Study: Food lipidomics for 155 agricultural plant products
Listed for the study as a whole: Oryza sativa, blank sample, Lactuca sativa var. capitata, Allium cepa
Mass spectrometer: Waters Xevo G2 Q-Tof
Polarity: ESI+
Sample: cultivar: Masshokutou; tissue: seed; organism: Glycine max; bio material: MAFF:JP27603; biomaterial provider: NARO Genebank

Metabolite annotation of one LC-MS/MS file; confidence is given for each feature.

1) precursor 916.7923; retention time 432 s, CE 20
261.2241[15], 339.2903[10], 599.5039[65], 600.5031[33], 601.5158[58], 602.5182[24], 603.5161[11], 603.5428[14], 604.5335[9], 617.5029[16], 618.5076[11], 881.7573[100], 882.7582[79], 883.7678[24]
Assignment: The ion is C57H106NO7+. Class: Glycerolipids. Estimated probability 1.00.
Peak assignments: 339.2903 C21H39O3+; 599.5039 C39H67O4+; 601.5158 C39H69O4+; 603.5161 C35H71O7+; 604.5335 C38H70NO4+; 617.5029 C38H67NO5+•; 618.5076 C38H68NO5+; 881.7573 C57H101O6+ loss of H2O + NH3; 882.7582 C56H100NO6+ loss of CH6O

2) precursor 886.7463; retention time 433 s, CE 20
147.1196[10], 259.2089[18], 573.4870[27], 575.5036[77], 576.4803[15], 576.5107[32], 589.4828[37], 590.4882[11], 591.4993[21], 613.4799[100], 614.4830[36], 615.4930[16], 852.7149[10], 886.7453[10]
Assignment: Likely formula C55H96O7 ([M+NH4]+, ion C55H100NO7+). Class: Glycerolipids. Estimated probability 0.98.
Peak assignments: 573.4870 C37H65O4+; 575.5036 C37H67O4+; 576.4803 C32H66NO7+; 576.5107 C37H68O4+•; 589.4828 C37H65O5+; 591.4993 C37H67O5+; 613.4799 C39H65O5+; 886.7453 precursor

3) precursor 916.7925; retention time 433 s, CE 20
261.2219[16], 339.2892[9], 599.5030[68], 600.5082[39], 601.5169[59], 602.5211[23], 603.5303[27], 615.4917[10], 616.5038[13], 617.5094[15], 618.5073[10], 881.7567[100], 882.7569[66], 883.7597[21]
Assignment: The ion is C57H106NO7+. Class: Glycerolipids. Estimated probability 1.00.
Peak assignments: 261.2219 C18H29O+; 339.2892 C21H39O3+; 599.5030 C39H67O4+; 600.5082 C39H68O4+•; 601.5169 C39H69O4+; 616.5038 C39H68O5+•; 618.5073 C38H68NO5+; 881.7567 C57H101O6+ loss of H2O + NH3; 882.7569 C56H100NO6+ loss of CH6O

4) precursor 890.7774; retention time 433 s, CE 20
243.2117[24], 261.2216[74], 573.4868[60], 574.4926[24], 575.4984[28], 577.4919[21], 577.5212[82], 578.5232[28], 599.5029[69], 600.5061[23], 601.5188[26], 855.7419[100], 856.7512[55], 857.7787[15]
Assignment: The ion is C55H104NO7+. Class: Glycerolipids. Estimated probability 0.98.
Peak assignments: 243.2117 C18H27+; 261.2216 C18H29O+; 573.4868 C37H65O4+; 577.5212 C37H69O4+; 601.5188 C39H69O4+; 855.7419 C55H99O6+ loss of H2O + NH3; 856.7512 C55H100O6+•

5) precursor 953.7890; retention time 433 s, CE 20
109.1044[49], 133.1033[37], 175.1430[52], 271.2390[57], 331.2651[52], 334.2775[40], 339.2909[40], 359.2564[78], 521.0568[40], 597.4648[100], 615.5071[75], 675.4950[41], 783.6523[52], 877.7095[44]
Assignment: The ion is C59H105N2O7+. This ion alone may not settle the call. Estimated probability 0.95.
Peak assignments: 271.2390 C15H31N2O2+; 331.2651 C22H35O2+; 339.2909 C21H39O3+; 359.2564 C23H35O3+; 597.4648 C37H61N2O4+; 675.4950 C39H67N2O7+; 783.6523 C50H87O6+

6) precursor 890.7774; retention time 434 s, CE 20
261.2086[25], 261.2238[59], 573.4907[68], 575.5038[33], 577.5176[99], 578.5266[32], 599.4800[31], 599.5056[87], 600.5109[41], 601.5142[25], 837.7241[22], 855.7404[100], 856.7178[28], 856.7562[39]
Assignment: The ion is C55H104NO7+. Class: Glycerolipids. Estimated probability 0.98.
Peak assignments: 261.2086 C17H27NO+•; 573.4907 C37H65O4+; 575.5038 C37H67O4+; 577.5176 C37H69O4+; 855.7404 C55H99O6+ loss of H2O + NH3; 856.7562 C55H100O6+•

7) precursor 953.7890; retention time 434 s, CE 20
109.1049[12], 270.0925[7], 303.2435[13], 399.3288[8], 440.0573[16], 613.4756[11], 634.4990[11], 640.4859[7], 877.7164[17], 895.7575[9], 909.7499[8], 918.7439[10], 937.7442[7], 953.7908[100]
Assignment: The ion is C59H105N2O7+. This ion alone may not settle the call. Estimated probability 0.94.
Peak assignments: 270.0925 C19H12NO+; 303.2435 C19H31N2O+; 613.4756 C34H65N2O7+; 634.4990 C42H66O4+•; 877.7164 C56H95NO6+•; 895.7575 C57H101NO6+•; 909.7499 C58H101O7+ loss of CH4N2; 953.7908 precursor

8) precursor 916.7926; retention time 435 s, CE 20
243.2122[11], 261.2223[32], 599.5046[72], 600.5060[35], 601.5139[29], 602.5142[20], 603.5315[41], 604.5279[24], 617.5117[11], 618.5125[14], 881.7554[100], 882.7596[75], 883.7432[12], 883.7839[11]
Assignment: The ion is C57H106NO7+. Class: Glycerolipids. Estimated probability 1.00.
Peak assignments: 243.2122 C18H27+; 261.2223 C18H29O+; 599.5046 C39H67O4+; 602.5142 C38H68NO4+; 603.5315 C39H71O4+; 604.5279 C38H70NO4+; 617.5117 C39H69O5+; 618.5125 C38H68NO5+; 881.7554 C57H101O6+ loss of H2O + NH3; 882.7596 C56H100NO6+ loss of CH6O

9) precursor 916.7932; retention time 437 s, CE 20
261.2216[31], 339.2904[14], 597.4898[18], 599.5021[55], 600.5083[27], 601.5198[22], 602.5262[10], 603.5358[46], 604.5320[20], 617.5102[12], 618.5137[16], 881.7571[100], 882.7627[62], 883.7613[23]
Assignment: The ion is C57H106NO7+. Class: Glycerolipids. Estimated probability 1.00.
Peak assignments: 261.2216 C18H29O+; 339.2904 C21H39O3+; 599.5021 C39H67O4+; 601.5198 C39H69O4+; 603.5358 C39H71O4+; 604.5320 C38H70NO4+; 881.7571 C57H101O6+ loss of H2O + NH3; 882.7627 C57H102O6+•

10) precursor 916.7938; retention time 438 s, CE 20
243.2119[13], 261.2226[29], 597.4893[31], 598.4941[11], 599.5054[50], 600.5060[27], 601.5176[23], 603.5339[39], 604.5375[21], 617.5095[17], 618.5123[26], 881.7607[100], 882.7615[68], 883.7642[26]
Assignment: The ion is C57H106NO7+. Class: Glycerolipids. Estimated probability 1.00.
Peak assignments: 243.2119 C18H27+; 261.2226 C18H29O+; 599.5054 C39H67O4+; 601.5176 C39H69O4+; 603.5339 C39H71O4+; 618.5123 C38H68NO5+; 881.7607 C57H101O6+ loss of H2O + NH3

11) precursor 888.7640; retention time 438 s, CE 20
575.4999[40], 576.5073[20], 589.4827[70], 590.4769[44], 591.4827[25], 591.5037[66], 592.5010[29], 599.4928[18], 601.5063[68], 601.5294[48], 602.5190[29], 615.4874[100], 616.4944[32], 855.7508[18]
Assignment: The ion is C55H102NO7+. Class: Glycerolipids. Estimated probability 0.94.
Peak assignments: 589.4827 C37H65O5+; 590.4769 C36H64NO5+; 591.4827 C36H65NO5+•; 599.4928 C38H65NO4+•; 615.4874 C38H65NO5+•; 616.4944 C38H66NO5+

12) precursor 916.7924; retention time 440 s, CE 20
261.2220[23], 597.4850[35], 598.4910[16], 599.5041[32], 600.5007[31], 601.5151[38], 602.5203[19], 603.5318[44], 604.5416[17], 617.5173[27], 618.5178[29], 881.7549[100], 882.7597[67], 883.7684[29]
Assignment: The ion is C57H106NO7+. Class: Glycerolipids. Estimated probability 1.00.
Peak assignments: 261.2220 C18H29O+; 599.5041 C39H67O4+; 600.5007 C38H66NO4+; 603.5318 C39H71O4+; 604.5416 C39H72O4+•; 617.5173 C39H69O5+; 881.7549 C57H101O6+ loss of H2O + NH3; 882.7597 C56H100NO6+ loss of CH6O

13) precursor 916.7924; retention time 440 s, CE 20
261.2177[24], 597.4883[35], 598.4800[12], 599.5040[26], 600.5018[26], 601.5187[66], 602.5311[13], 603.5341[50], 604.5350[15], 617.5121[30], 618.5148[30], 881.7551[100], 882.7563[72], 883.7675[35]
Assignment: The ion is C57H106NO7+. Estimated probability 1.00.
Peak assignments: 599.5040 C39H67O4+; 600.5018 C38H66NO4+; 601.5187 C39H69O4+; 603.5341 C39H71O4+; 617.5121 C39H69O5+; 881.7551 C57H101O6+ loss of H2O + NH3; 882.7563 C56H100NO6+ loss of CH6O; 883.7675 C56H101NO6+•

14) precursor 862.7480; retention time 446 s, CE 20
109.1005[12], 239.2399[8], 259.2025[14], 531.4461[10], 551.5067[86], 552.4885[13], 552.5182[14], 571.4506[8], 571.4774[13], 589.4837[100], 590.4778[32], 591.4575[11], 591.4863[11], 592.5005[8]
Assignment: The ion is C53H100NO7+. Class: Glycerolipids. Estimated probability 0.92.
Peak assignments: 109.1005 C8H13+; 551.5067 C35H67O4+; 589.4837 C37H65O5+; 590.4778 C36H64NO5+

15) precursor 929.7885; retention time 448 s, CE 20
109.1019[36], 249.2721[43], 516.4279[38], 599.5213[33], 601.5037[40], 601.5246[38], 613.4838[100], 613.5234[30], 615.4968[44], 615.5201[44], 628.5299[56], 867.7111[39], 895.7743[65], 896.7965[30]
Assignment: The ion is C57H105N2O7+. This ion alone may not settle the call. Estimated probability 0.98.
Peak assignments: 109.1019 C8H13+; 516.4279 C29H58NO6+; 599.5213 C36H71O6+; 601.5037 C35H69O7+; 613.4838 C39H65O5+; 615.5201 C36H71O7+; 628.5299 C40H70NO4+

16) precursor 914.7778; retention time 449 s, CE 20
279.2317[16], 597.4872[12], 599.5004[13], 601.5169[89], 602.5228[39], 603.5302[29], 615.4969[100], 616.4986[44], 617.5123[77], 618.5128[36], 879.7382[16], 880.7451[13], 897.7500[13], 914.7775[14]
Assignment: The ion is C57H104NO7+. Class: Glycerolipids. Estimated probability 1.00.
Peak assignments: 279.2317 C18H31O2+; 597.4872 C39H65O4+; 599.5004 C39H67O4+; 601.5169 C39H69O4+; 615.4969 C39H67O5+; 617.5123 C39H69O5+; 897.7500 C57H101O7+ loss of NH3; 914.7775 precursor

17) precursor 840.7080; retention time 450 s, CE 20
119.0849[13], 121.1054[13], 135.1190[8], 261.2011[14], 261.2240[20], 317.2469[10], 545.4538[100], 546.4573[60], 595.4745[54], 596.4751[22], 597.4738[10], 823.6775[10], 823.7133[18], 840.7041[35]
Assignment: [M+NH4]+ of TG 50:6, C53H90O6 (rule-based lipid annotation).
Peak assignments: 119.0849 C9H11+; 317.2469 C21H33O2+; 545.4538 C35H61O4+; 595.4745 C39H63O4+; 823.6775 C53H91O6+ loss of NH3; 840.7041 precursor

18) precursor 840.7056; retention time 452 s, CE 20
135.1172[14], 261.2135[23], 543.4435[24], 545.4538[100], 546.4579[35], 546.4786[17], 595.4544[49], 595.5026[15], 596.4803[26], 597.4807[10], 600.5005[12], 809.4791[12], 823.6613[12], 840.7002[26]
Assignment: Likely formula C53H90O6 ([M+NH4]+, ion C53H94NO6+). Estimated probability 0.98.
Peak assignments: 135.1172 C10H15+; 543.4435 C35H59O4+; 545.4538 C35H61O4+; 546.4786 C39H62O+•; 596.4803 C39H64O4+•; 600.5005 C38H66NO4+; 840.7002 precursor

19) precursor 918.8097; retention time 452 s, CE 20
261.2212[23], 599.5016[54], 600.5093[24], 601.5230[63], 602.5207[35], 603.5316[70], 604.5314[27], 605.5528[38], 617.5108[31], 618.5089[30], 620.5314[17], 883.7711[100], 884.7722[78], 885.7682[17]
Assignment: The ion is C57H108NO7+. Class: Glycerolipids. Estimated probability 0.98.
Peak assignments: 261.2212 C18H29O+; 600.5093 C39H68O4+•; 603.5316 C39H71O4+; 604.5314 C38H70NO4+; 605.5528 C39H73O4+; 617.5108 C39H69O5+; 618.5089 C38H68NO5+; 883.7711 C57H103O6+ loss of H2O + NH3; 884.7722 C56H102NO6+ loss of CH6O

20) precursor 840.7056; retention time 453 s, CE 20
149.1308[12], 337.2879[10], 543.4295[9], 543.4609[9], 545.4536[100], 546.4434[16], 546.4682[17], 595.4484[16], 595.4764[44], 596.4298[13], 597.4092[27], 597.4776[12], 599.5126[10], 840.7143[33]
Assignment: triacylglycerol; TG 50:6; C53H90O6; [M+NH4]+. Sum composition; the individual chains are not resolved.
Peak assignments: 337.2879 C25H37+; 543.4609 C32H63O6+; 545.4536 C35H61O4+; 597.4776 C38H63NO4+•; 840.7143 precursor

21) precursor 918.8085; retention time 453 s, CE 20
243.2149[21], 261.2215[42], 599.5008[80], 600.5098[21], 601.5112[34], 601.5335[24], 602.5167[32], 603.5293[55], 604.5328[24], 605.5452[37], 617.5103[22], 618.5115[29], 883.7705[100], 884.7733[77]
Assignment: The ion is C57H108NO7+. Class: Glycerolipids. Estimated probability 0.98.
Peak assignments: 261.2215 C18H29O+; 600.5098 C39H68O4+•; 602.5167 C38H68NO4+; 617.5103 C39H69O5+; 618.5115 C38H68NO5+; 883.7705 C57H103O6+ loss of H2O + NH3; 884.7733 C56H102NO6+ loss of CH6O

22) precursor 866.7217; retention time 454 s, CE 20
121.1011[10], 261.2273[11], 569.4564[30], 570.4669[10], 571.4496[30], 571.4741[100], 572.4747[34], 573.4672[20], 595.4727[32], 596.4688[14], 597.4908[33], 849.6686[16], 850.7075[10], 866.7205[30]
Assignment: triacylglycerol; TG 52:7; C55H92O6; [M+NH4]+.
Peak assignments: 121.1011 C9H13+; 569.4564 C37H61O4+; 571.4741 C37H63O4+; 595.4727 C39H63O4+; 596.4688 C38H62NO4+; 597.4908 C39H65O4+; 850.7075 C55H94O6+•; 866.7205 precursor

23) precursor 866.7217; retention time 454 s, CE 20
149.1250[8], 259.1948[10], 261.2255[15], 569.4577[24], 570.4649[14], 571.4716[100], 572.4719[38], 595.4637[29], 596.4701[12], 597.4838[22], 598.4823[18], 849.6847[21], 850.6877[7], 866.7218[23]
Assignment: The ion is C55H96NO6+. Class: Glycerolipids. Estimated probability 0.97.
Peak assignments: 569.4577 C37H61O4+; 570.4649 C37H62O4+•; 571.4716 C37H63O4+; 598.4823 C38H64NO4+; 866.7218 precursor

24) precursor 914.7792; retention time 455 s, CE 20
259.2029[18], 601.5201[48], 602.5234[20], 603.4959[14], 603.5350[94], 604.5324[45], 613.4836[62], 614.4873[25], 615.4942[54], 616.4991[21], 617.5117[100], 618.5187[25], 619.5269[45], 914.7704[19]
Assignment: The ion is C57H104NO7+. Class: Glycerolipids. Estimated probability 0.99.
Peak assignments: 601.5201 C39H69O4+; 603.4959 C38H67O5+; 603.5350 C39H71O4+; 604.5324 C38H70NO4+; 613.4836 C39H65O5+; 617.5117 C39H69O5+; 618.5187 C39H70O5+•; 619.5269 C39H71O5+; 914.7704 precursor

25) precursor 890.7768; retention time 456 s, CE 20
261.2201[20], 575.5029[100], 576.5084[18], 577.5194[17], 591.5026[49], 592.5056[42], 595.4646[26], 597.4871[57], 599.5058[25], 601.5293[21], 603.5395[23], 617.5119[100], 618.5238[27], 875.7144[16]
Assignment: The ion is C55H104NO7+. Class: Glycerolipids. Estimated probability 0.97.
Peak assignments: 261.2201 C18H29O+; 575.5029 C37H67O4+; 577.5194 C37H69O4+; 592.5056 C37H68O5+•; 617.5119 C39H69O5+; 618.5238 C39H70O5+•

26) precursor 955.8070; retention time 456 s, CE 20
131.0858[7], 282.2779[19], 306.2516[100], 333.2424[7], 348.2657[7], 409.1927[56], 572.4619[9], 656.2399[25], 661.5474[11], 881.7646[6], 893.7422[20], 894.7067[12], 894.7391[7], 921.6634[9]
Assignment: The ion is C59H107N2O7+. This ion alone may not settle the call. Estimated probability 0.97.
Peak assignments: 131.0858 C10H11+; 282.2779 C18H36NO+; 333.2424 C21H33O3+; 881.7646 C57H101O6+ loss of C2H6N2O; 893.7422 C57H99NO6+•

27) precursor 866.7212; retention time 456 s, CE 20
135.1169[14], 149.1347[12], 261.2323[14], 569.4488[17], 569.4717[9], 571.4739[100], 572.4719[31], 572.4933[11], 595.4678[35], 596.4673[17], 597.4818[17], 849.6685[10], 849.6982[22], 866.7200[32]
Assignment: triacylglycerol; TG 52:7; C55H92O6; [M+NH4]+.
Peak assignments: 135.1169 C10H15+; 571.4739 C37H63O4+; 572.4933 C41H64O+•; 596.4673 C38H62NO4+; 849.6982 C55H93O6+ loss of NH3; 866.7200 precursor

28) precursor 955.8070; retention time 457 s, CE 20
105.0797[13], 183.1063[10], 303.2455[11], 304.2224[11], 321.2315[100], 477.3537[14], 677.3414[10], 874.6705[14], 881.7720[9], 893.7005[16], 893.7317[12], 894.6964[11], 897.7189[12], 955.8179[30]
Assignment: The ion is C59H107N2O7+. This ion alone may not settle the call. Estimated probability 0.97.
Peak assignments: 321.2315 C22H29N2+; 881.7720 C56H101N2O5+ loss of C3H6O2; 893.7317 C56H97N2O6+ loss of C3H10O; 955.8179 precursor

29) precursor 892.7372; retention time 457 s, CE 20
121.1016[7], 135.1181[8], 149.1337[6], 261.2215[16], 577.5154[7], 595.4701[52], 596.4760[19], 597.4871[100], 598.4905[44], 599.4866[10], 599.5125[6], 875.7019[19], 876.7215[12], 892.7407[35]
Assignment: Lipid: TG 54:8 (C57H94O6, [M+NH4]+).
Peak assignments: 121.1016 C9H13+; 261.2215 C18H29O+; 595.4701 C39H63O4+; 597.4871 C39H65O4+; 876.7215 C57H96O6+•; 892.7407 precursor

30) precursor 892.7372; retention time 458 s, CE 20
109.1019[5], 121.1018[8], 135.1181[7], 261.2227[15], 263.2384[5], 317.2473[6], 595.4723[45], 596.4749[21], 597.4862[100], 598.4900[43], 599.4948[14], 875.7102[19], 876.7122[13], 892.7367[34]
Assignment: triacylglycerol; TG 54:8; C57H94O6; [M+NH4]+. Sum composition; the individual chains are not resolved.
Peak assignments: 109.1019 C8H13+; 121.1018 C9H13+; 261.2227 C18H29O+; 263.2384 C18H31O+; 317.2473 C21H33O2+; 595.4723 C39H63O4+; 597.4862 C39H65O4+; 875.7102 C57H95O6+ loss of NH3; 876.7122 C56H94NO6+ loss of CH4; 892.7367 precursor

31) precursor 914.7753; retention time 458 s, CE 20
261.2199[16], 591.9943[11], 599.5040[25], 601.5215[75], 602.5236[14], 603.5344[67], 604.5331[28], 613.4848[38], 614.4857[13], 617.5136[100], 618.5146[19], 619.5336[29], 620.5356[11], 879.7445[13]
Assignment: The ion is C57H104NO7+. Class: Glycerolipids. Estimated probability 0.99.
Peak assignments: 261.2199 C18H29O+; 599.5040 C39H67O4+; 601.5215 C39H69O4+; 603.5344 C39H71O4+; 604.5331 C38H70NO4+; 613.4848 C39H65O5+; 617.5136 C39H69O5+; 879.7445 C57H99O6+ loss of H2O + NH3

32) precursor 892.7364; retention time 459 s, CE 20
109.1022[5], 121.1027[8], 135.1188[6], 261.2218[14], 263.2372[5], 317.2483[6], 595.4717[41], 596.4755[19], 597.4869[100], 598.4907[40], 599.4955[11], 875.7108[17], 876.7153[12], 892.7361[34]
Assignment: triacylglycerol; TG 54:8; C57H94O6; [M+NH4]+. Only the total of carbons and double bonds is known.
Peak assignments: 109.1022 C8H13+; 261.2218 C18H29O+; 263.2372 C18H31O+; 317.2483 C21H33O2+; 595.4717 C39H63O4+; 597.4869 C39H65O4+; 875.7108 C57H95O6+ loss of NH3; 876.7153 C57H96O6+•; 892.7361 precursor

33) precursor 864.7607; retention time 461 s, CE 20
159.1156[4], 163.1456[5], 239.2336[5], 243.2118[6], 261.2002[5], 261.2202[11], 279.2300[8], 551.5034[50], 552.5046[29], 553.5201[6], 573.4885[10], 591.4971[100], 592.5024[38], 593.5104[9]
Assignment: Tentative composition C53H102NO7+.
Peak assignments: 243.2118 C18H27+; 261.2202 C18H29O+; 551.5034 C35H67O4+; 553.5201 C35H69O4+; 591.4971 C37H67O5+
